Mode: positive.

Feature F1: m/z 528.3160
[81.070, 13] <C6H9+>
[95.085, 7] <C7H11+>
[133.101, 11] <C10H13+>
[135.117, 9] <C10H15+>
[141.018, 34] <C6H5O4+>
[145.101, 8] <C11H13+>
[147.117, 10] <C11H15+>
[149.132, 8] <C11H17+>
[157.101, 7] <C12H13+>
[159.029, 7] <C6H7O5+>
[159.117, 9] <C12H15+>
[161.132, 9] <C12H17+>
[173.132, 7] <C13H17+>
[199.148, 9] <C15H19+>
[255.210, 17] <C19H27+>
[273.221, 8] <C19H29O+>
[281.226, 74] <C21H29+>
[282.229, 8]
[299.236, 100] <C21H31O+>
[300.239, 9]
[317.247, 32] <C21H33O2+>
[335.257, 7] <C21H35O3+>
What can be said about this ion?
Ion C27H46NO9+, likely [M+NH4]+ of C27H42O9; structure open. Likely class: Steroids and steroid derivatives. (p = 0.99). Elutes at 4.3 min.

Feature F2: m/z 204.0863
[84.044, 11] <C4H6NO+>
[96.044, 8] <C5H6NO+>
[98.060, 8] <C5H8NO+>
[126.055, 30] <C6H8NO2+ loss of C2H6O3>
[138.055, 100] <C7H8NO2+ loss of CH6O3>
[144.065, 26] <C6H10NO3+ loss of C2H4O2>
[163.002, 6]
[168.065, 12] <C8H10NO3+ loss of 2 H2O>
[186.076, 5] <C8H12NO4+ loss of H2O>
Identity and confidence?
Ion formula C8H14NO5+; adduct and structure open. Likely class: Organooxygen compounds. (p = 1.00). Elutes at 4.4 min.

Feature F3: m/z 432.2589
[81.070, 40] <C6H9+>
[85.028, 12] <C4H5O2+>
[93.070, 8] <C7H9+>
[95.085, 17] <C7H11+>
[105.070, 8] <C8H9+>
[107.085, 11] <C8H11+>
[109.101, 14] <C8H13+>
[113.023, 7] <C5H5O3+>
[119.085, 11] <C9H11+>
[121.101, 14] <C9H13+>
[123.117, 9] <C9H15+>
[133.101, 10] <C10H13+>
[135.117, 8] <C10H15+>
[141.018, 35] <C6H5O4+>
[147.117, 15] <C11H15+>
[159.029, 8] <C6H7O5+>
[161.132, 9] <C12H17+>
[163.148, 43] <C12H19+>
[175.148, 7] <C13H19+>
[203.179, 100] <C15H23+>
[204.183, 8]
[221.190, 33] <C15H25O+>
Best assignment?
Ion C21H38NO8+, likely [M+NH4]+ of C21H34O8; structure open. (p = 0.92). Elutes at 4.5 min.

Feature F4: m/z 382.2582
[60.081, 15] <C3H10N+>
[67.055, 8] <C5H7+>
[69.070, 5] <C5H9+>
[71.049, 8] <C4H7O+>
[79.054, 8] <C6H7+>
[81.070, 21] <C6H9+>
[85.028, 30] <C4H5O2+>
[91.054, 14] <C7H7+>
[93.070, 13] <C7H9+>
[95.085, 24] <C7H11+>
[105.070, 13] <C8H9+>
[107.085, 10] <C8H11+>
[109.101, 7] <C8H13+>
[119.085, 27] <C9H11+>
[121.101, 7] <C9H13+>
[129.054, 6] <C6H9O3+>
[133.101, 15] <C10H13+>
[135.117, 10] <C10H15+>
[144.102, 6] <C7H14NO2+>
[161.132, 27] <C12H17+>
[213.075, 13] <C10H13O5+>
[382.259, 100] <C21H36NO5+ precursor>
What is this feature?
Fragments are those of a acylcarnitine. Mass fits CAR 14:3;O, C21H35NO5, as [M+H]+. Elutes at 4.5 min.

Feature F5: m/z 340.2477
[60.081, 13] <C3H10N+>
[81.070, 6] <C6H9+>
[85.028, 100] <C4H5O2+>
[95.085, 6] <C7H11+>
[135.117, 6] <C10H15+>
[137.132, 6] <C10H17+>
[161.132, 13] <C12H17+>
[179.143, 10] <C12H19O+>
[281.174, 11] <C16H25O4+ loss of C3H9N>
[340.248, 79] <C19H34NO4+ precursor>
What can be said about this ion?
acylcarnitine; CAR 12:2; C19H33NO4; [M+H]+. Elutes at 4.5 min.

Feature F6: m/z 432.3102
[76.039, 52] <C2H6NO2+>
[81.070, 31] <C6H9+>
[95.085, 32] <C7H11+>
[105.070, 21] <C8H9+>
[107.085, 36] <C8H11+>
[109.101, 24] <C8H13+>
[119.085, 29] <C9H11+>
[121.101, 27] <C9H13+>
[133.101, 27] <C10H13+>
[135.117, 29] <C10H15+>
[145.101, 31] <C11H13+>
[147.117, 49] <C11H15+>
[159.117, 40] <C12H15+>
[161.132, 69] <C12H17+>
[173.133, 23] <C13H17+>
[215.179, 22] <C16H23+>
[239.118, 25]
[255.210, 100] <C19H27+>
[256.214, 40]
[321.257, 35] <C24H33+>
[339.268, 44] <C24H35O+ loss of C2H7NO3>
[414.300, 93] <C26H40NO3+ loss of H2O>
What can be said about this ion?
Ion formula C26H42NO4+; adduct and structure open. Likely class: Steroids and steroid derivatives. (p = 1.00). Elutes at 4.5 min.

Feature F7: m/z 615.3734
[81.070, 8] <C6H9+>
[95.085, 14] <C7H11+>
[107.085, 10] <C8H11+>
[111.080, 9] <C7H11O+>
[129.091, 32] <C7H13O2+>
[135.117, 10] <C10H15+>
[141.018, 9] <C6H5O4+>
[145.101, 16] <C11H13+>
[147.117, 10] <C11H15+>
[159.117, 12] <C12H15+>
[161.132, 10] <C12H17+>
[213.164, 10] <C16H21+>
[215.179, 10] <C16H23+>
[227.179, 11] <C17H23+>
[241.195, 9] <C18H25+>
[253.195, 17] <C19H25+>
[323.273, 12] <C24H35+>
[349.289, 22]
[367.299, 24]
[385.310, 100] <C26H41O2+>
[386.313, 13]
[403.320, 23] <C26H43O3+>
Best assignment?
Ion C32H55O11+, likely [M+H]+ of C32H54O11; structure open. Likely class: Steroids and steroid derivatives. (p = 0.96). Elutes at 4.4 min.

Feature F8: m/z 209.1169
[57.070, 8] <C4H9+>
[121.028, 4] <C7H5O2+ loss of C5H12O>
[135.044, 19] <C8H7O2+ loss of C4H10O>
[139.039, 34] <C7H7O3+ loss of C5H10>
[153.055, 53] <C8H9O3+ loss of C4H8>
[154.058, 2]
[191.107, 2] <C12H15O2+ loss of H2O>
[209.117, 100] <C12H17O3+ precursor>
Which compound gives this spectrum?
Ion formula C12H17O3+; adduct and structure open. (p = 1.00). Elutes at 4.5 min.

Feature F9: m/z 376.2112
[81.070, 4] <C6H9+>
[93.070, 5] <C7H9+>
[97.101, 5] <C7H13+>
[109.101, 6] <C8H13+>
[119.085, 4] <C9H11+>
[121.101, 4] <C9H13+>
[125.096, 5] <C8H13O+>
[137.096, 6] <C9H13O+>
[149.096, 8] <C10H13O+>
[158.082, 5] <C7H12NO3+>
[165.091, 100] <C10H13O2+>
[166.094, 5]
[177.091, 7] <C11H13O2+>
[189.091, 9] <C12H13O2+>
[203.106, 21] <C13H15O2+>
[205.122, 5] <C13H17O2+>
[283.169, 14] <C19H23O2+ loss of C2H7NO3>
[301.179, 17] <C19H25O3+ loss of C2H5NO2>
[376.216, 5] <C21H30NO5+ precursor>
What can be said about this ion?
Ion formula C21H30NO5+; adduct and structure open. (p = 0.96). Elutes at 4.3 min.

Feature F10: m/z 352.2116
[79.054, 4] <C6H7+>
[81.070, 7] <C6H9+>
[85.028, 100] <C4H5O2+>
[93.070, 5] <C7H9+>
[95.085, 5] <C7H11+>
[99.044, 5] <C5H7O2+>
[103.039, 5] <C4H7O3+>
[105.070, 5] <C8H9+>
[107.085, 7] <C8H11+>
[119.085, 5] <C9H11+>
[121.101, 4] <C9H13+>
[133.101, 5] <C10H13+>
[159.117, 4] <C12H15+>
[191.106, 74] <C12H15O2+>
[192.110, 6]
[197.153, 12] <C12H21O2+>
[209.117, 27] <C12H17O3+>
[293.138, 50] <C16H21O5+ loss of C3H9N>
[294.141, 5]
[352.213, 30] <C19H30NO5+ precursor>
What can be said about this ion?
Ion formula C19H30NO5+; adduct and structure open. (p = 0.98). Elutes at 4.4 min.

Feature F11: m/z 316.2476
[60.081, 9] <C3H10N+>
[85.028, 100] <C4H5O2+>
[137.132, 7]
[257.174, 12] <C14H25O4+ loss of C3H9N>
[316.248, 41] <C17H34NO4+ precursor>
Best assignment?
[M+H]+ of CAR 10:0, C17H33NO4; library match, given at the level the spectrum supports. Belongs to acylcarnitine. Elutes at 4.4 min.

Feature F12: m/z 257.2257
[67.054, 4] <C5H7+>
[81.070, 11] <C6H9+>
[83.086, 9] <C6H11+>
[93.070, 6] <C7H9+>
[95.085, 16] <C7H11+>
[105.070, 4] <C8H9+>
[107.085, 7] <C8H11+>
[109.101, 15] <C8H13+>
[119.085, 4] <C9H11+>
[121.101, 12] <C9H13+>
[123.117, 4] <C9H15+>
[133.101, 6] <C10H13+>
[135.117, 14] <C10H15+>
[147.117, 30] <C11H15+>
[149.132, 12] <C11H17+>
[161.132, 29] <C12H17+ loss of C7H12>
[163.148, 3] <C12H19+ loss of C7H10>
[175.148, 20] <C13H19+ loss of C6H10>
[189.164, 3] <C14H21+ loss of C5H8>
[201.163, 5] <C15H21+ loss of C4H8>
[221.153, 3]
[257.226, 100] <C19H29+ precursor>
Which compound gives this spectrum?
Ion formula C19H29+; adduct and structure open. Likely class: Steroids and steroid derivatives. (p = 1.00). Elutes at 4.5 min.

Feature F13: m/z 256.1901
[55.055, 17] <C4H7+>
[67.054, 7] <C5H7+>
[69.070, 8] <C5H9+>
[79.054, 6] <C6H7+>
[81.070, 15] <C6H9+>
[83.086, 8] <C6H11+>
[85.028, 19] <C4H5O2+>
[86.096, 100] <C5H12N+>
[93.070, 6] <C7H9+>
[95.085, 9] <C7H11+>
[97.101, 27] <C7H13+>
[107.085, 8] <C8H11+>
[109.101, 4] <C8H13+>
[119.085, 5] <C9H11+>
[125.096, 9] <C8H13O+>
[132.102, 80] <C6H14NO2+>
[161.132, 4] <C12H17+ loss of C2H9NO3>
[173.132, 4] <C13H17+ loss of CH9NO3>
[203.144, 4] <C14H19O+ loss of 2 H2O + NH3>
[210.185, 7] <C13H24NO+ loss of CH2O2>
[237.148, 8]
[256.191, 16] <C14H26NO3+ precursor>
Best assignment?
Ion C14H26NO3+, likely [M+H]+ of C14H25NO3; structure open. Likely class: Carboxylic acids and derivatives. (p = 0.92). Elutes at 4.3 min.

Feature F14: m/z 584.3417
[62.060, 9]
[81.070, 10] <C6H9+>
[95.085, 9] <C7H11+>
[105.070, 7] <C8H9+>
[107.085, 6] <C8H11+>
[119.086, 8] <C9H11+>
[121.101, 6] <C9H13+>
[131.086, 6] <C10H11+>
[133.101, 8] <C10H13+>
[135.117, 7] <C10H15+>
[137.132, 8] <C10H17+>
[145.101, 8] <C11H13+>
[147.117, 9] <C11H15+>
[159.117, 20] <C12H15+>
[161.133, 11] <C12H17+>
[173.133, 8] <C13H17+>
[213.164, 6] <C16H21+>
[319.240, 6]
[337.251, 15]
[355.263, 100] <C24H35O2+>
[356.266, 10]
[373.274, 22] <C24H37O3+>
Which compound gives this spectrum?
Ion formula C30H50NO10+; adduct and structure open. Likely class: Steroids and steroid derivatives. (p = 0.95). Elutes at 4.5 min.

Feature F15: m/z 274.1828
[55.055, 13] <C4H7+>
[61.011, 18] <C2H5S+>
[67.055, 12] <C5H7+>
[69.070, 67] <C5H9+>
[81.070, 43] <C6H9+>
[83.086, 15] <C6H11+>
[85.011, 13] <C4H5S+>
[95.085, 57] <C7H11+>
[109.101, 11] <C8H13+>
[119.085, 20] <C9H11+>
[127.021, 28] <C6H7OS+>
[133.101, 11] <C10H13+>
[135.117, 16] <C10H15+>
[137.132, 26] <C10H17+>
[145.032, 38] <C6H9O2S+>
[161.132, 35] <C12H17+>
[169.104, 100] <C10H17S+>
[179.143, 10] <C12H19O+ loss of C2H9NOS>
[183.120, 19] <C11H19S+ loss of C3H9NO2>
[211.115, 33] <C12H19OS+ loss of C2H9NO>
[229.126, 76] <C12H21O2S+ loss of C2H7N>
[257.157, 56] <C14H25O2S+ loss of NH3>
Annotation?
Ion formula C14H28NO2S+; adduct and structure open. (p = 0.93). Elutes at 4.4 min.

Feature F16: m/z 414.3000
[76.039, 100] <C2H6NO2+>
[81.070, 39] <C6H9+>
[93.070, 26] <C7H9+>
[95.085, 35] <C7H11+>
[107.085, 42] <C8H11+>
[109.101, 27] <C8H13+>
[119.085, 26] <C9H11+>
[121.101, 33] <C9H13+>
[133.101, 32] <C10H13+>
[135.117, 34] <C10H15+>
[147.117, 35] <C11H15+>
[149.133, 26] <C11H17+>
[158.081, 35] <C7H12NO3+>
[159.117, 28] <C12H15+>
[161.132, 44] <C12H17+>
[175.148, 29] <C13H19+>
[177.127, 23] <C12H17O+>
[201.164, 47] <C15H21+>
[215.179, 37] <C16H23+>
[321.257, 47] <C24H33+ loss of C2H7NO3>
[339.268, 55] <C24H35O+ loss of C2H5NO2>
[414.299, 89] <C26H40NO3+ precursor>
Identity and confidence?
Ion formula C26H40NO3+; adduct and structure open. Likely class: Steroids and steroid derivatives. (p = 1.00). Elutes at 4.5 min.

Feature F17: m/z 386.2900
[81.070, 28] <C6H9+>
[85.028, 100] <C4H5O2+>
[93.070, 20] <C7H9+>
[95.085, 40] <C7H11+>
[105.070, 19] <C8H9+>
[107.085, 28] <C8H11+>
[109.101, 26] <C8H13+>
[114.066, 14]
[119.085, 16] <C9H11+>
[121.101, 19] <C9H13+>
[129.091, 24] <C7H13O2+>
[133.101, 23] <C10H13+>
[135.117, 22] <C10H15+>
[145.101, 23] <C11H13+>
[147.117, 23] <C11H15+>
[159.117, 23] <C12H15+>
[161.132, 22] <C12H17+>
[189.164, 16] <C14H21+>
[215.179, 15]
[227.179, 15]
[349.289, 15]
[386.293, 41] <C21H40NO5+ precursor>
Identity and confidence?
Lipid: CAR 14:1;O (C21H39NO5, [M+H]+). Only the carbons, unsaturation and extra oxygens of the chain are known. Elutes at 4.4 min.

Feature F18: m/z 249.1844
[81.070, 42] <C6H9+>
[93.070, 25] <C7H9+>
[95.085, 28] <C7H11+>
[105.070, 17] <C8H9+>
[107.086, 36] <C8H11+>
[109.101, 17] <C8H13+>
[119.085, 31] <C9H11+>
[121.101, 55] <C9H13+>
[133.101, 28] <C10H13+>
[135.117, 25] <C10H15+>
[147.117, 17] <C11H15+>
[149.132, 27] <C11H17+>
[153.128, 11] <C10H17O+ loss of C6H8O>
[175.075, 22]
[187.148, 11] <C14H19+ loss of C2H6O2>
[189.164, 100] <C14H21+ loss of C2H4O2>
[193.122, 10] <C12H17O2+ loss of C4H8>
[203.180, 12] <C15H23+ loss of CH2O2>
[213.164, 19] <C16H21+ loss of 2 H2O>
[231.140, 10]
[231.174, 40] <C16H23O+ loss of H2O>
[249.184, 62] <C16H25O2+ precursor>
Identity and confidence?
Ion formula C16H25O2+; adduct and structure open. (p = 1.00). Elutes at 4.4 min.

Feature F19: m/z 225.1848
[55.055, 42] <C4H7+>
[67.055, 33] <C5H7+>
[69.070, 68] <C5H9+>
[81.070, 69] <C6H9+>
[83.086, 49] <C6H11+>
[91.054, 24] <C7H7+>
[93.070, 33] <C7H9+>
[95.085, 72] <C7H11+>
[97.101, 51] <C7H13+>
[105.070, 26] <C8H9+>
[107.085, 41] <C8H11+>
[109.101, 58] <C8H13+>
[119.085, 43] <C9H11+>
[121.101, 20] <C9H13+>
[123.117, 39] <C9H15+>
[133.101, 69]
[147.117, 37] <C11H15+ loss of C3H10O2>
[163.148, 20] <C12H19+ loss of C2H6O2>
[165.164, 27] <C12H21+ loss of C2H4O2>
[178.098, 19]
[189.164, 100] <C14H21+ loss of 2 H2O>
[207.174, 46] <C14H23O+ loss of H2O>
What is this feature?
Ion formula C14H25O2+; adduct and structure open. (p = 1.00). Elutes at 4.5 min.

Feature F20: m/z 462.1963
[209.117, 100] <C12H17O3+>
[210.120, 6]
[251.127, 66] <C14H19O4+>
[252.131, 5]
[269.138, 11] <C14H21O5+>
Which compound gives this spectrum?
Ion C20H32NO11+, likely [M+NH4]+ of C20H28O11; structure open. (p = 0.99). Elutes at 4.5 min.

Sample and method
Organism: Homo sapiens
MS platform: Q Exactive
Sample: material: urine; clinical group: no diabetes, overweight; method: C18 RP-UHPLC, positive mode, Q Exactive
Study: IIN - Seed Urine Data
Accession: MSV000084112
